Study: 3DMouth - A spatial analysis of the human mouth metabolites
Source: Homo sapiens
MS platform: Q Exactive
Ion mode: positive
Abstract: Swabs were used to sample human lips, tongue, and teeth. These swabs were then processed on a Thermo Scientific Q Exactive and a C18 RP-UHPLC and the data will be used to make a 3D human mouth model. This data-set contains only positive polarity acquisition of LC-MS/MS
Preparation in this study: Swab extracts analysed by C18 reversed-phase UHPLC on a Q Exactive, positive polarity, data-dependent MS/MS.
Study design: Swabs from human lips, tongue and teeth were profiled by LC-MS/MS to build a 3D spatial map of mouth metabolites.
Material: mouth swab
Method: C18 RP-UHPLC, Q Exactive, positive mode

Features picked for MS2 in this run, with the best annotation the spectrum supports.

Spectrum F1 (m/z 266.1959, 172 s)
m/z=75.100 height=2 / m/z=85.065 height=11 assignment=C5H9O+ / m/z=87.045 height=22 assignment=C4H7O2+ / m/z=89.060 height=14 assignment=C4H9O2+ / m/z=103.076 height=100 assignment=C5H11O2+ / m/z=104.079 height=7 /
m/z=129.091 height=17 assignment=C7H13O2+ / m/z=133.086 height=8 / m/z=147.101 height=16 assignment=C7H15O3+ / m/z=173.117 height=4 / m/z=193.097 height=7 / m/z=249.169 height=7 assignment=C12H25O5+ /
m/z=266.196 height=3 assignment=C12H28NO5+ (precursor)
Call: Ion formula probably C12H28NO5+. Estimated probability 0.55.
Possible structures for C12H24O5 [M+NH4]+ (probability): 3-[2-[2-[2-(2-methoxyethoxy)ethoxy]ethoxy]ethoxy]prop-1-ene, C=CCOCCOCCOCCOCCOC: 0.28 | not listed: 0.72

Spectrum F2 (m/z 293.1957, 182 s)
m/z=85.065 height=20 assignment=C5H9O+ / m/z=87.045 height=41 assignment=C4H7O2+ / m/z=88.048 height=2 / m/z=89.060 height=22 assignment=C4H9O2+ / m/z=103.076 height=100 assignment=C5H11O2+ / m/z=104.079 height=6 /
m/z=117.091 height=2 / m/z=129.091 height=13 assignment=C7H13O2+ / m/z=133.086 height=8 / m/z=147.102 height=13 assignment=C7H15O3+ / m/z=173.117 height=2 / m/z=210.087 height=3
Call: Ion C14H29O6+, likely [M+H]+ of C14H28O6; structure open. Estimated probability 0.84.
Possible structures for C14H28O6 [M+H]+ (probability): C=CCOCCOCCOCCOCCOCCOC: 0.47 | 2,12-dimethyl-1,4,7,10,13,16-hexaoxacyclooctadecane, CC1COCCOCCOCC(C)OCCOCCO1: 0.03 | not listed: 0.50

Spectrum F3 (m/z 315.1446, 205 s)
m/z=89.060 height=5 / m/z=101.060 height=2 / m/z=103.076 height=3 / m/z=106.065 height=6 assignment=C7H8N+ / m/z=108.068 height=6 / m/z=121.076 height=3 /
m/z=123.092 height=100 assignment=C7H11N2+ / m/z=124.075 height=4 / m/z=124.095 height=8 / m/z=127.075 height=2 / m/z=128.071 height=5 assignment=C6H10NO2+ / m/z=133.086 height=2 /
m/z=149.071 height=31 assignment=C8H9N2O+ / m/z=150.075 height=3 / m/z=155.070 height=8 / m/z=167.081 height=58 assignment=C8H11N2O2+ / m/z=168.085 height=5 / m/z=315.144 height=6 assignment=C16H19N4O3+ (precursor)
Call: Level 4: C16H19N4O3+.

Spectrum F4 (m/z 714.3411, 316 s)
m/z=83.051 height=7 / m/z=89.061 height=12 / m/z=103.077 height=6 / m/z=107.072 height=6 / m/z=111.046 height=30 assignment=C3H8FO3+ / m/z=129.055 height=13 assignment=C6H9O3+ /
m/z=155.070 height=100 / m/z=156.076 height=10 / m/z=173.081 height=50 / m/z=174.087 height=6 / m/z=193.061 height=9 assignment=C9H9N2O3+ / m/z=217.110 height=48 assignment=C8H14FN4O2+ /
m/z=218.113 height=7 / m/z=219.076 height=42 assignment=C11H11N2O3+ / m/z=247.107 height=9 / m/z=261.134 height=10 / m/z=345.160 height=6 assignment=C22H21N2O2+ / m/z=389.188 height=7 /
m/z=417.212 height=14 / m/z=433.208 height=13 / m/z=434.218 height=6 / m/z=697.339 height=8
Call: Ion C38H45FN7O6+; neutral C38H44FN7O6, RDBE 20; structure open.

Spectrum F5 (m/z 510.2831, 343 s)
m/z=81.070 height=9 assignment=C6H9+ / m/z=83.086 height=9 assignment=C6H11+ / m/z=88.041 height=4 / m/z=89.060 height=2 / m/z=93.070 height=4 / m/z=95.086 height=10 assignment=C7H11+ /
m/z=97.102 height=7 assignment=C7H13+ / m/z=103.077 height=7 / m/z=107.086 height=4 assignment=C8H11+ / m/z=109.101 height=5 assignment=C8H13+ / m/z=111.117 height=3 / m/z=121.101 height=7 assignment=C9H13+ /
m/z=135.117 height=7 assignment=C10H15+ / m/z=149.133 height=3 / m/z=155.070 height=8 / m/z=173.081 height=3 / m/z=251.237 height=3 / m/z=285.010 height=3 /
m/z=325.273 height=100 assignment=C20H37O3+ / m/z=326.277 height=28 / m/z=327.279 height=3 / m/z=338.275 height=2
Call: Composition C23H45NO9P+; not identified further. Class: Glycerophospholipids. Estimated probability 0.94.

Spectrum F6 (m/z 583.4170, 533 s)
m/z=87.045 height=1 / m/z=89.061 height=2 / m/z=91.058 height=1 / m/z=95.016 height=2 / m/z=103.076 height=15 assignment=C5H11O2+ / m/z=104.080 height=1 /
m/z=123.082 height=1 / m/z=133.086 height=1 / m/z=145.068 height=1 / m/z=147.049 height=2 / m/z=147.102 height=3 assignment=C7H15O3+ / m/z=189.096 height=1 /
m/z=195.053 height=1 / m/z=225.043 height=1 / m/z=285.014 height=1 / m/z=299.066 height=1 / m/z=301.167 height=2 / m/z=359.029 height=1 /
m/z=583.418 height=100 assignment=C31H60NaO8+ (precursor)
Call: Ion C31H60NaO8+, likely [M+Na]+ of C31H60O8; structure open. Class: Fatty Acyls. This ion alone may not settle the call. Estimated probability 0.91.
